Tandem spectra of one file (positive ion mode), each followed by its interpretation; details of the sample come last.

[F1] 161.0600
m/z 161.0600 (100.0) [precursor]  115.0544 (21.6) [C9H7+ (loss of CH2O2)]  133.0650 (15.1) [C9H9O+ (loss of CO)]  91.0544 (13.0) [C7H7+ (loss of C3H2O2)]  105.0700 (9.6) [C8H9+ (loss of C2O2)]  105.0337 (4.7) [C7H5O+ (loss of C3H4O)]  143.0495 (3.0) [C10H7O+ (loss of H2O)]  117.0700 (2.0) [C9H9+ (loss of CO2)]  119.0857 (1.1)  103.0543 (1.1) [C8H7+ (loss of C2H2O2)]  79.0545 (1.1) [C6H7+ (loss of C4H2O2)]  95.0493 (0.9) [C6H7O+ (loss of C4H2O)]  133.1012 (0.7)
Call: The ion is C10H9O2+. Possibly formed in the source. Elutes at 509 s.

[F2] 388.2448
m/z 86.0966 (100.0) [C5H12N+]  146.1178 (55.8) [C7H16NO2+]  215.1395 (35.3) [C10H19N2O3+]  197.1287 (21.1) [C10H17N2O2+]  84.0446 (16.6) [C4H6NO+]  102.0551 (11.2) [C4H8NO2+]  243.1342 (10.3) [C11H19N2O4+]  225.1239 (6.0) [C11H17N2O3+]  129.0660 (5.1) [C5H9N2O2+]  170.1179 (5.1) [C9H16NO2+]  141.0659 (4.2) [C6H9N2O2+]
Call: Ion C18H34N3O6+, likely [M+H]+ of C18H33N3O6; structure open. Class: Polypeptides. Elutes at 504 s.

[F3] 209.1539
m/z 151.1120 (100.0) [C10H15O+ (loss of C3H6O)]  107.0857 (44.4) [C8H11+]  191.1433 (42.1) [C13H19O+ (loss of H2O)]  121.1014 (41.1) [C9H13+ (loss of C4H8O2)]  149.0964 (27.1) [C10H13O+ (loss of C3H8O)]  95.0856 (26.8) [C7H11+]  149.1328 (21.3) [C11H17+ (loss of C2H4O2)]  133.1013 (20.7) [C10H13+ (loss of C3H8O2)]  165.1277 (20.0) [C11H17O+ (loss of C2H4O)]  131.0857 (19.1) [C10H11+ (loss of C3H10O2)]  93.0700 (18.9) [C7H9+]  135.0806 (16.8) [C9H11O+ (loss of C4H10O)]  81.0701 (16.2) [C6H9+]  173.1328 (16.2) [C13H17+ (loss of 2 H2O)]  209.1533 (15.9) [precursor]  109.1013 (14.1) [C8H13+]  109.0650 (14.0) [C7H9O+]  121.0650 (13.7) [C8H9O+ (loss of C5H12O)]
Call: The ion is C13H21O2+. Elutes at 507 s.

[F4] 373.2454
m/z 86.0966 (100.0) [C5H12N+]  200.1396 (72.6) [C9H18N3O2+]  155.1181 (18.4) [C8H15N2O+]  228.1347 (17.3) [C10H18N3O3+]  183.1131 (16.6) [C9H15N2O2+]  146.1178 (16.4) [C7H16NO2+]  141.1023 (10.6) [C7H13N2O+]  138.0914 (6.5) [C8H12NO+]  87.0555 (6.1) [C3H7N2O+]  70.0655 (5.1) [C4H8N+]  339.1920 (4.0)  98.0238 (3.7)
Call: Ion C17H33N4O5+, likely [M+H]+ of C17H32N4O5; structure open. Class: Polypeptides. Elutes at 500 s.

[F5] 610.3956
m/z 592.3854 (100.0) [C33H54NO8+ (loss of H2O)]  610.3961 (30.8) [precursor]  255.2108 (30.4) [C19H27+]  161.1327 (23.3) [C12H17+]  100.0758 (13.2) [C5H10NO+]  147.1170 (11.0) [C11H15+]  85.0286 (6.8) [C4H5O2+]  435.2743 (6.5) [C25H39O6+]  159.1171 (6.4) [C12H15+]  156.1022 (6.0) [C8H14NO2+]  128.0706 (5.6) [C6H10NO2+]  91.0391 (5.2) [C3H7O3+]  145.1013 (5.1) [C11H13+]  173.1328 (4.8) [C13H17+]  121.0649 (4.7) [C8H9O+]  97.0285 (4.5) [C5H5O2+]  105.0700 (4.4) [C8H9+]  133.1013 (3.8)
Call: Ion C33H56NO9+, likely [M+H]+ of C33H55NO9; structure open. Class: Steroids and steroid derivatives. Elutes at 495 s.
Chance of each structure for C33H55NO9 [M+H]+: 0.14 CC1C2C(CC3C4CCC5CC(OC6OC(CO)C(O)C(O)C6O)CCC5(C)C4CCC32C)OC12NCC(CO)CC2O (in silico); 0.86 none of these

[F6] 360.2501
m/z 187.1444 (100.0) [C9H19N2O2+]  86.0966 (52.2) [C5H12N+]  146.1178 (25.5) [C7H16NO2+]  215.1395 (22.1) [C10H19N2O3+]  101.0711 (19.7) [C4H9N2O+]  70.0655 (12.4) [C4H8N+]  74.0604 (11.9) [C3H8NO+]  142.1228 (7.6) [C8H16NO+]  143.1181 (6.7) [C7H15N2O+]  84.0446 (4.6) [C4H6NO+]  259.2019 (3.3)
Call: Ion C17H34N3O5+, likely [M+H]+ of C17H33N3O5; structure open. Class: Polypeptides. Elutes at 503 s.

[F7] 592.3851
m/z 255.2109 (100.0) [C19H27+]  574.3745 (58.6) [C33H52NO7+ (loss of H2O)]  161.1327 (53.0) [C12H17+]  435.2744 (40.6) [C25H39O6+]  563.3589 (35.0) [C32H51O8+ (loss of CH3N)]  592.3865 (33.0) [precursor]  165.0912 (26.2) [C10H13O2+]  147.1170 (25.4) [C11H15+]  147.0806 (20.0) [C10H11O+]  575.3588 (19.3) [C33H51O8+ (loss of NH3)]  85.0285 (17.5) [C4H5O2+]  159.1171 (17.2) [C12H15+]  91.0391 (16.8) [C3H7O3+]  120.0809 (16.3) [C8H10N+]  70.0655 (14.6) [C4H8N+]  273.2212 (14.2) [C19H29O+]  145.1013 (13.0) [C11H13+]  97.0285 (12.8) [C5H5O2+]
Call: The ion is C33H54NO8+. Class: Steroids and steroid derivatives. Elutes at 495 s.

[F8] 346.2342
m/z 173.1288 (100.0) [C8H17N2O2+]  86.0966 (95.4) [C5H12N+]  146.1177 (45.3) [C7H16NO2+]  201.1236 (19.0) [C9H17N2O3+]  87.0555 (14.6) [C3H7N2O+]  128.1072 (9.0) [C7H14NO+]
Call: Ion C16H32N3O5+, likely [M+H]+ of C16H31N3O5; structure open. Elutes at 500 s.

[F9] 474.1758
m/z 177.0548 (100.0) [C10H9O3+]  145.0286 (37.1) [C9H5O2+]  86.0966 (26.0) [C5H12N+]  70.0655 (19.0) [C4H8N+]  312.1226 (15.3) [C18H18NO4+]  327.1200 (9.2)  195.0113 (7.0)  414.3374 (6.1)  117.0335 (5.8) [C8H5O+]  145.0650 (4.7) [C10H9O+]  120.0809 (4.4) [C8H10N+]  199.1807 (4.1)  273.2212 (4.0)  161.1328 (3.6)  227.1756 (3.6)  245.1110 (3.3)  159.0919 (3.1)
Call: The ion is C24H28NO9+. Elutes at 499 s.

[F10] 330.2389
m/z 86.0966 (100.0) [C5H12N+]  157.1338 (51.6) [C8H17N2O+]  146.1177 (38.4) [C7H16NO2+]  185.1286 (15.5) [C9H17N2O2+]  144.0809 (12.1) [C10H10N+]  217.1552 (4.7) [C10H21N2O3+]  136.0620 (3.3)
Call: Ion C16H32N3O4+, likely [M+H]+ of C16H31N3O4; structure open. Class: Polypeptides. Elutes at 502 s.

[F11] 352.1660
m/z 120.0810 (100.0) [C8H10N+]  204.0659 (63.5)  188.0708 (47.4) [C11H10NO2+]  222.0766 (42.3)  205.0975 (28.5) [C11H13N2O2+]  146.0602 (12.5) [C9H8NO+]  352.1666 (7.5) [precursor]  154.0501 (5.8)  87.0442 (4.5)  240.0872 (4.0)  103.0543 (3.8) [C8H7+]  159.0921 (3.7) [C10H11N2+]  148.0759 (3.6)  175.0871 (3.5) [C10H11N2O+]
Call: Formula C20H21N3O3, ion [M+H]+. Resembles H-phe-trp-oh (C(=O)(NC(Cc1c[nH]c2ccccc12)C(=O)O)C(N)Cc1ccccc1) but not peak for peak; possibly an isomer. Belongs to Organic acids and derivatives / Carboxylic acids and derivatives. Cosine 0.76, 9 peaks. Elutes at 496 s.

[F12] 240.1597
m/z 116.0707 (100.0) [C5H10NO2+]  70.0655 (58.0) [C4H8N+]  240.1597 (54.2) [precursor]  97.1013 (22.0) [C7H13+]  125.0962 (8.6) [C8H13O+]  83.0857 (5.0) [C6H11+]  107.0857 (3.5) [C8H11+]  194.1540 (3.2) [C12H20NO+ (loss of CH2O2)]
Call: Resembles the [M+H-H2O]+ spectrum of 3-hydroxylauroyl proline (CCCCCCCCCC(O)CC(=O)N1CCCC1C(=O)O, m/z 296.2220); the precursor differs by -C4H8. Ion formula C13H22NO3+. Treat the relationship as a lead only. Elutes at 504 s.

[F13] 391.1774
m/z 86.0966 (100.0) [C5H12N+]  159.0920 (70.0) [C10H11N2+]  245.0923 (33.3) [C13H13N2O3+]  130.0653 (30.1) [C9H8N+]  132.0809 (24.8) [C9H10N+]  199.1807 (22.7)  164.0742 (21.9)  170.0603 (19.9) [C11H8NO+]  87.0999 (19.8)  144.0810 (16.6) [C10H10N+]  130.0863 (15.9) [C6H12NO2+]  200.1842 (13.1)  104.0530 (9.2)  374.1504 (7.7) [C22H20N3O3+ (loss of NH3)]  147.0476 (7.2)  70.0655 (6.9) [C4H8N+]  120.0809 (6.1) [C8H10N+]  188.0707 (6.1) [C11H10NO2+]
Call: [M+H]+ of C22H22N4O3. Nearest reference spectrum H-trp-trp-oh, NC(Cc1c[nH]c2ccccc12)C(=O)NC(Cc1c[nH]c2ccccc12)C(=O)O; the fit is partial, so an isomer is as likely. Class: Organic acids and derivatives > Carboxylic acids and derivatives. Elutes at 505 s.

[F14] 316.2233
m/z 86.0966 (100.0) [C5H12N+]  143.1181 (49.8) [C7H15N2O+]  146.1177 (47.9) [C7H16NO2+]  171.1131 (8.2) [C8H15N2O2+]
Call: Ion C15H30N3O4+, likely [M+H]+ of C15H29N3O4; structure open. Elutes at 502 s.

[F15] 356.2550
m/z 70.0655 (100.0) [C4H8N+]  183.1495 (64.1) [C10H19N2O+]  86.0966 (27.2) [C5H12N+]  211.1445 (26.0) [C11H19N2O2+]  146.1177 (6.7) [C7H16NO2+]  259.2018 (5.3) [C13H27N2O3+ (loss of C5H7NO)]  356.2539 (4.4) [precursor]
Call: Ion C18H34N3O4+, likely [M+H]+ of C18H33N3O4; structure open. Class: Carboxylic acids and derivatives. Elutes at 506 s.
Chance of each structure for C18H33N3O4 [M+H]+: 0.05 CCC(C)C(NC(=O)C1CCCN1)C(=O)NC(CC(C)C)C(=O)OC (in silico); 0.03 COC(=O)C(CC(C)C)NC(=O)C(CC(C)C)NC(=O)C1CCCN1 (in silico); 0.03 CCC(C)C(NC(=O)C1CCCN1)C(=O)NC(C(=O)OC)C(C)CC (in silico); 0.89 none of these

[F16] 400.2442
m/z 238.1917 (100.0) [C13H24N3O+]  95.0605 (67.3) [C5H7N2+]  112.0871 (42.6) [C5H10N3+]  400.2457 (30.0) [precursor]  120.0808 (7.8) [C8H10N+]  220.1814 (7.8) [C13H22N3+]  85.0286 (7.5) [C4H5O2+]  73.0288 (4.2) [C3H5O2+]  97.0285 (3.9)  145.0499 (3.8)
Call: Ion C19H34N3O6+, likely [M+H]+ of C19H33N3O6; structure open. Elutes at 495 s.
Chance of each structure for C19H33N3O6 [M+H]+: 0.18 CCCCCCCC(=O)NCCc1cncn1C1OC(CO)C(O)C(O)C1O (in silico); 0.82 none of these

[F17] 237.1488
m/z 237.1488 (100.0) [precursor]  219.1383 (61.4) [C14H19O2+ (loss of H2O)]  173.1327 (58.6) [C13H17+ (loss of CH2O2 + H2O)]  131.0857 (45.1) [C10H11+]  201.1276 (43.7) [C14H17O+ (loss of 2 H2O)]  93.0700 (42.2) [C7H9+]  135.0806 (41.8) [C9H11O+]  97.0649 (34.9) [C6H9O+]  79.0545 (30.0) [C6H7+]  91.0543 (26.6) [C7H7+]  107.0856 (25.6) [C8H11+]  117.0700 (25.6) [C9H9+]  191.1432 (23.3) [C13H19O+ (loss of CH2O2)]  159.1172 (22.1) [C12H15+ (loss of C2H6O3)]  81.0702 (21.4) [C6H9+]  183.1170 (21.4) [C14H15+ (loss of 3 H2O)]  145.1014 (19.6) [C11H13+ (loss of C3H8O3)]  105.0700 (19.0) [C8H9+]
Call: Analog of 8-[3-oxo-2-[(E)-pent-2-enyl]cyclopenten-1-yl]octanoic acid (CCC=CCC1=C(CCCCCCCC(=O)O)CCC1=O); mass difference -56.0626, -C4H8. Likely C14H20O3, observed as [M+H]+. The link is tentative. Elutes at 505 s.

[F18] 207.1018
m/z 147.0806 (100.0) [C10H11O+ (loss of C2H4O2)]  207.1019 (31.8) [precursor]  119.0857 (21.0) [C9H11+ (loss of C3H4O3)]  161.0964 (16.6) [C11H13O+ (loss of CH2O2)]  95.0856 (11.4) [C7H11+]  105.0700 (11.4) [C8H9+]  91.0543 (10.3) [C7H7+]  143.0857 (9.3) [C11H11+ (loss of CH2O2 + H2O)]  123.0805 (8.4) [C8H11O+ (loss of C4H4O2)]  133.1013 (6.9) [C10H13+ (loss of C2H2O3)]  165.0549 (6.0) [C9H9O3+ (loss of C3H6)]  149.0963 (6.0) [C10H13O+ (loss of C2H2O2)]  107.0857 (5.0) [C8H11+]  189.0912 (4.7) [C12H13O2+ (loss of H2O)]  189.1276 (4.4)  147.1167 (4.2)  119.0493 (4.1) [C8H7O+ (loss of C4H8O2)]  93.0700 (3.5)
Call: The ion is C12H15O3+. Elutes at 499 s.

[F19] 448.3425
m/z 430.3323 (100.0) [C27H44NO3+ (loss of H2O)]  448.3429 (35.6) [precursor]  273.2214 (25.4) [C19H29O+]  161.1328 (25.0) [C12H17+]  255.2110 (15.7) [C19H27+]  100.0758 (9.3) [C5H10NO+]  383.2953 (5.8) [C26H39O2+ (loss of CH7NO2)]  147.1170 (5.6) [C11H15+]  159.1171 (4.5) [C12H15+]  128.0708 (4.2) [C6H10NO2+]  156.1021 (4.2) [C8H14NO2+]  121.0650 (3.3)  412.3224 (3.0)
Call: The ion is C27H46NO4+. Class: Steroids and steroid derivatives. Elutes at 496 s.

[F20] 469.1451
m/z 146.0602 (100.0) [C9H8NO+]  188.0708 (52.9) [C11H10NO2+]  307.0922 (28.8) [C14H15N2O6+]  174.0552 (25.4) [C10H8NO2+]  70.0291 (20.7) [C3H4NO+]  216.0659 (13.5) [C12H10NO3+]  289.0817 (12.4) [C14H13N2O5+]  261.0872 (10.8) [C13H13N2O4+]  349.1037 (9.0) [C16H17N2O7+]  88.0395 (6.7) [C3H6NO2+]  192.0657 (5.3) [C10H10NO3+]  212.0709 (5.0) [C13H10NO2+]  85.0286 (4.5) [C4H5O2+]  160.0760 (4.4) [C10H10NO+]  134.0449 (4.0) [C4H8NO4+]  331.0925 (3.1)
Call: Ion C20H25N2O11+, likely [M+H]+ of C20H24N2O11; structure open. Elutes at 496 s.
Chance of each structure for C20H24N2O11 [M+H]+: 0.19 O=C(O)CC(NC(=O)CC1C(=O)N(C2OC(CO)C(O)C(O)C2O)c2ccccc21)C(=O)O; 0.81 none of these

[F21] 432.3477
m/z 414.3372 (100.0) [C27H44NO2+ (loss of H2O)]  273.2213 (41.0) [C19H29O+]  161.1327 (29.9) [C12H17+]  432.3477 (25.0) [precursor]  255.2109 (18.1) [C19H27+]  84.0810 (12.5) [C5H10N+]  415.3208 (6.1) [C27H43O3+ (loss of NH3)]  147.1170 (5.8) [C11H15+]  159.1172 (4.0) [C12H15+]  112.0758 (3.8)  385.3109 (3.7)  149.0963 (3.5)  145.1013 (3.4)  121.1012 (3.1)  173.1326 (3.1)
Call: Ion C27H46NO3+, likely [M+H]+ of C27H45NO3; structure open. Class: Steroids and steroid derivatives. Elutes at 494 s.
Chance of each structure for C27H45NO3 [M+H]+: 0.10 CC1CNC2(OC3CC4C5CCC6CC(O)CCC6(C)C5CCC4(C)C3C2C)C(O)C1; 0.90 none of these

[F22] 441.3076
m/z 70.0655 (100.0) [C4H8N+]  229.1550 (71.8) [C11H21N2O3+]  86.0966 (35.6) [C5H12N+]  169.1338 (21.7) [C9H17N2O+]  72.0811 (20.3) [C4H10N+]  197.1286 (11.9) [C10H17N2O2+]  328.2232 (11.6) [C16H30N3O4+]  185.1652 (11.5) [C10H21N2O+]  211.1444 (10.6) [C11H19N2O2+]  183.1495 (9.5) [C10H19N2O+]  213.1602 (9.3)  441.3074 (9.1) [precursor]  116.0708 (5.1) [C5H10NO2+]  310.2117 (4.9) [C16H28N3O3+]  120.0809 (4.0)  231.1707 (3.5) [C11H23N2O3+]
Call: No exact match. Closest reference: diprotin A, CCC(C)C(N)C(=O)N1CCCC1C(=O)NC(C(=O)O)C(C)CC ([M+H]+ 342.2387), shifted by +99.0684 (+C5H9NO). So [M+H]+ of C22H40N4O5. Suggests a valine-size residue added. The scaffold is a hypothesis. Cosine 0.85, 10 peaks. Elutes at 496 s.

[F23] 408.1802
m/z 162.0222 (100.0) [C5H8NO3S+]  262.1108 (40.3) [C11H20NO4S+]  116.0166 (38.7) [C4H6NOS+]  120.0809 (34.2) [C8H10N+]  159.0841 (31.6) [C8H15OS+]  83.0857 (28.5) [C6H11+]  86.0966 (26.7) [C5H12N+]  144.0115 (26.2) [C5H6NO2S+]  136.0759 (17.0) [C8H10NO+]  72.0811 (16.6) [C4H10N+]  84.0446 (15.6) [C4H6NO+]  180.1021 (15.0) [C10H14NO2+]  333.1480 (12.7) [C14H25N2O5S+ (loss of C2H5NO2)]  279.1378 (12.3) [C11H23N2O4S+]  196.0971 (9.3) [C10H14NO3+]  185.1652 (9.0) [C10H21N2O+]  201.1236 (8.2) [C9H17N2O3+]  246.2429 (6.0)
Call: Ion C16H30N3O7S+, likely [M+H]+ of C16H29N3O7S; structure open. Class: Carboxylic acids and derivatives. Elutes at 497 s.
Chance of each structure for C16H29N3O7S [M+H]+: 0.21 CCCC(CCO)SCC(NC(=O)CCC(N)C(=O)O)C(=O)NCC(=O)O; 0.03 CCCCC(CO)SCC(NC(=O)CCC(N)C(=O)O)C(=O)NCC(=O)O (in silico); 0.76 none of these

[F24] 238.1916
m/z 95.0605 (100.0) [C5H7N2+]  238.1917 (57.4) [precursor]  112.0871 (56.0) [C5H10N3+]  174.0553 (38.6)  116.0708 (28.1)  220.0609 (26.3)  70.0655 (22.0) [C4H8N+]  162.0553 (16.2)  95.0856 (10.4) [C7H11+]  164.0344 (8.6)  153.0424 (7.0)  220.1812 (7.0) [C13H22N3+ (loss of H2O)]  192.0655 (6.6)  118.0653 (5.8) [C8H8N+]  146.0602 (5.3)  109.1014 (5.1) [C8H13+]  81.0701 (3.3)
Call: Ion C13H24N3O+, likely [M+H]+ of C13H23N3O; structure open. Class: Fatty Acyls. Elutes at 505 s.
Chance of each structure for C13H23N3O [M+H]+: 0.15 N-[2-(1H-imidazol-5-yl)ethyl]octanamide, CCCCCCCC(=O)NCCc1cnc[nH]1; 0.85 none of these

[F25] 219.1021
m/z 189.0912 (100.0) [C12H13O2+ (loss of CH2O)]  219.1021 (88.5) [precursor]  174.0678 (68.7) [C11H10O2+•]  131.0857 (50.4) [C10H11+ (loss of C3H4O3)]  201.0912 (42.4) [C13H13O2+ (loss of H2O)]  141.0700 (32.2) [C11H9+ (loss of C2H6O3)]  159.0807 (32.1) [C11H11O+ (loss of C2H4O2)]  129.0700 (29.5) [C10H9+ (loss of C3H6O3)]  159.1171 (22.8)  157.0651 (20.5) [C11H9O+ (loss of C2H6O2)]  131.0493 (19.0) [C9H7O+ (loss of C4H8O2)]  201.1275 (17.7)  186.0678 (16.5) [C12H10O2+•]  173.1328 (15.9)  158.0730 (15.1) [C11H10O+•]  169.0649 (14.2) [C12H9O+ (loss of CH6O2)]  91.0543 (13.7) [C7H7+]  117.0700 (12.9) [C9H9+]
Call: The ion is C13H15O3+. Elutes at 506 s.

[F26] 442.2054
m/z 442.2054 (100.0) [precursor]  262.1414 (47.1) [C13H21NNaO3+]  280.1518 (10.7) [C13H23NNaO4+]  203.0528 (5.3) [C6H12NaO6+]  345.1527 (4.1) [C14H26NaO8+ (loss of C5H7NO)]  120.0810 (1.9) [C8H10N+]  70.0654 (1.9) [C4H8N+]  138.0529 (1.9)  136.0759 (1.8)
Call: Ion C19H33NNaO9+, likely [M+Na]+ of C19H33NO9; structure open. Elutes at 505 s.

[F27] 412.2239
m/z 120.0810 (100.0) [C8H10N+]  219.1497 (47.0) [C13H19N2O+]  72.0811 (28.8) [C4H10N+]  247.1444 (13.1) [C14H19N2O2+]  412.2185 (8.2)  166.0867 (4.9) [C9H12NO2+]  161.1329 (3.6)  184.0736 (3.2)
Call: Ion C23H30N3O4+, likely [M+H]+ of C23H29N3O4; structure open. Elutes at 507 s.
Chance of each structure for C23H29N3O4 [M+H]+: 0.30 Val-Phe-Phe, CC(C)C(N)C(=O)NC(Cc1ccccc1)C(=O)NC(Cc1ccccc1)C(=O)O; 0.04 Phe-Val-Phe, CC(C)C(NC(=O)C(N)Cc1ccccc1)C(=O)NC(Cc1ccccc1)C(=O)O; 0.66 none of these

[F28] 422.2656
m/z 86.0966 (100.0) [C5H12N+]  199.1807 (33.9) [C11H23N2O+]  196.0970 (32.5) [C10H14NO3+]  136.0758 (19.7) [C8H10NO+]  179.0705 (16.9) [C10H11O3+]  227.1758 (12.4) [C12H23N2O2+]  137.0598 (7.9) [C8H9O2+]  309.1808 (4.9) [C16H25N2O4+]
Call: Ion C22H36N3O5+, likely [M+H]+ of C22H35N3O5; structure open. Class: Polypeptides. Elutes at 503 s.

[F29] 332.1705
m/z 250.1439 (100.0) [C14H20NO3+ (loss of CH6O4)]  268.1543 (35.2) [C14H22NO4+ (loss of CH2O2 + H2O)]  96.0459 (19.0)  286.1648 (12.9) [C14H24NO5+ (loss of CH2O2)]  149.0963 (11.1) [C10H13O+]  84.0460 (10.6)  222.1493 (10.6) [C13H20NO2+]  332.1689 (10.5) [precursor]  204.1385 (9.7) [C13H18NO+]  121.1013 (7.4) [C9H13+]  124.0394 (6.8) [C6H6NO2+]  194.1543 (5.3) [C12H20NO+]  167.1071 (4.8) [C10H15O2+]  85.0300 (4.1)  232.1336 (3.9)  142.0501 (3.4)  93.0714 (3.4)  152.0709 (3.1)
Call: Ion C15H26NO7+, likely [M+H]+ of C15H25NO7; structure open. Class: Carboxylic acids and derivatives. Elutes at 501 s.
Chance of each structure for C15H25NO7 [M+H]+: 0.12 O=C(O)CCCCCCCC(=O)CNC(CCC(=O)O)C(=O)O (in silico); 0.88 none of these

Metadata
Species: Solanum lycopersicum
Acquired on: Q Exactive
Material: Skin
Method: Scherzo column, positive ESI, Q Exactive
Extract: methanol-water (1:1)
Data set: Tomato Endophyte Positive Mode
Accession: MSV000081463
